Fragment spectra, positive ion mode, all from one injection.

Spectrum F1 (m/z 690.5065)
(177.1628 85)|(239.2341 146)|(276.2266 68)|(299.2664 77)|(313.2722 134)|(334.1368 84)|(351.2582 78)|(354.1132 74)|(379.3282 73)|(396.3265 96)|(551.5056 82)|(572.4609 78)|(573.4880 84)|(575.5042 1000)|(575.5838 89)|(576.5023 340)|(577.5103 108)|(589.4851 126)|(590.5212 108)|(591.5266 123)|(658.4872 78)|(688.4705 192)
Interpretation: Ion formula C37H73NO8P+; adduct and structure open. Likely class: Glycerophospholipids. Retention 10.2 min.
Peaks: 551.5056 C35H67O4+; 313.2722 C19H37O3+; 177.1628 C13H21+

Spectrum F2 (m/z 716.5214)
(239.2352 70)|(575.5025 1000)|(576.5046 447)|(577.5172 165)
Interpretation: Lipid: PE 34:2 (C39H74NO8P, [M+H]+). Retention 8.6 min.
Peaks: 577.5172 C37H69O4+; 575.5025 C37H67O4+

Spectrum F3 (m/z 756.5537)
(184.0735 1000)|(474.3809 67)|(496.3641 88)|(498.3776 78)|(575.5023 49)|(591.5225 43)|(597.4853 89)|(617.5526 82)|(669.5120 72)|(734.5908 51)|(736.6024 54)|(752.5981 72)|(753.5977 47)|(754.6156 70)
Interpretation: phosphatidylcholine; PC 34:3; C42H78NO8P; [M+H]+. Retention 8.7 min.
Peaks: 617.5526 C40H73O4+; 575.5023 C37H67O4+; 184.0735 C5H15NO4P+

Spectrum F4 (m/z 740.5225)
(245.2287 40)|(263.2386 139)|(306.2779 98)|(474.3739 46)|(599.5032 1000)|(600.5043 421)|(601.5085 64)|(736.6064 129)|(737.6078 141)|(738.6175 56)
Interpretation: PE 36:4, C41H74NO8P, [M+H]+; phosphatidylethanolamine by its class-specific fragments. Retention 10.2 min.
Peaks: 599.5032 C39H67O4+; 306.2779 C20H36NO+

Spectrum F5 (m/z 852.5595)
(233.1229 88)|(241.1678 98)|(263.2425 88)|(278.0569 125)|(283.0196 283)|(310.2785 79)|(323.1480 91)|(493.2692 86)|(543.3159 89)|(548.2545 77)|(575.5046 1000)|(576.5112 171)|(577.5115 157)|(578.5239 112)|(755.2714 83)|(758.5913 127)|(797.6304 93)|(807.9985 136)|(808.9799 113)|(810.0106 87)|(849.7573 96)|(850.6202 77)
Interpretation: PI 34:2, C43H79O13P, [M+NH4]+; phosphatidylinositol by its class-specific fragments. Retention 9.4 min.
Peaks: 578.5239 C33H73NO4P+; 575.5046 C37H67O4+; 543.3159 C28H47O10+; 323.1480 C17H23O6+; 278.0569 C13H13NO4P+

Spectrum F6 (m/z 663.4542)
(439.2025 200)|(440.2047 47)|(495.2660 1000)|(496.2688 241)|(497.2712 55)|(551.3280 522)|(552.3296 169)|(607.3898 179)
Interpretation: Tris(2,4-di-tert-butylphenyl)phosphate, C42H63O4P, [M+H]+, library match (level 2). SMILES CC(C)(C)c1ccc(OP(=O)(Oc2ccc(C(C)(C)C)cc2C(C)(C)C)Oc2ccc(C(C)(C)C)cc2C(C)(C)C)c(C(C)(C)C)c1. Compound class: Organic acids and derivatives / Organic phosphoric acids and derivatives. Retention 11.3 min.
Peaks: 607.3898 C38H56O4P+; 551.3280 C34H48O4P+; 495.2660 C30H40O4P+; 439.2025 C26H32O4P+

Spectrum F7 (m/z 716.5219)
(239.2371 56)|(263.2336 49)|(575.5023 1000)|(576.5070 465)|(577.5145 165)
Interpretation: PE 34:2, C39H74NO8P, [M+H]+; phosphatidylethanolamine by its class-specific fragments. Retention 8.8 min.
Peaks: 575.5023 C37H67O4+; 239.2371 C16H31O+

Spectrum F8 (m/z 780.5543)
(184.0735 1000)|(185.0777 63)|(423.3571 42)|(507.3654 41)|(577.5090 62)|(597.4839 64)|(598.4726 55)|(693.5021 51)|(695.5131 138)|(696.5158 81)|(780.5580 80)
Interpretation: phosphatidylcholine; PC 36:5; C44H78NO8P; [M+H]+. Sum composition; the individual chains are not resolved. Retention 10.5 min.
Peaks: 780.5580 C44H79NO8P+ precursor; 597.4839 C32H70O7P+; 184.0735 C5H15NO4P+

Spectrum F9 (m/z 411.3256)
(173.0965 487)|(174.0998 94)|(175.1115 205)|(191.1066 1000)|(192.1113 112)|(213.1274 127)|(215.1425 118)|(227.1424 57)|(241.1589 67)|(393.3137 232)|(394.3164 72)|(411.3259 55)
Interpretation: Ion formula C28H43O2+; adduct and structure open. Likely class: Steroids and steroid derivatives. Retention 8.5 min.
Peaks: 411.3259 C28H43O2+ precursor; 393.3137 C28H41O+; 241.1589 C17H21O+; 227.1424 C16H19O+; 215.1425 C15H19O+; 213.1274 C15H17O+; 191.1066 C12H15O2+; 175.1115 C12H15O+; 173.0965 C12H13O+

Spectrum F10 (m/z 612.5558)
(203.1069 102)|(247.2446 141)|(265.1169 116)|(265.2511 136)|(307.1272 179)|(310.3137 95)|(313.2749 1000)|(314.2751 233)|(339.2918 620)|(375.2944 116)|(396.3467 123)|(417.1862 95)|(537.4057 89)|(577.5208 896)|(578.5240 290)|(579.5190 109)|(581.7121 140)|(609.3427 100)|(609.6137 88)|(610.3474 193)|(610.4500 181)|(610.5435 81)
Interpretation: C37H74NO5+; most likely C37H70O5 as [M+NH4]+. No structure assigned. Likely class: Glycerolipids. Retention 9.6 min.
Peaks: 577.5208 C37H69O4+; 396.3467 C24H46NO3+; 313.2749 C19H37O3+; 265.2511 C18H33O+; 203.1069 C13H15O2+

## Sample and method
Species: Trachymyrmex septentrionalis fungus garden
Mass spectrometer: maXis
Material: fungus garden
Method: C18 reversed phase, ESI, maXis Q-TOF
Extract: dichloromethane/methanol
Dataset: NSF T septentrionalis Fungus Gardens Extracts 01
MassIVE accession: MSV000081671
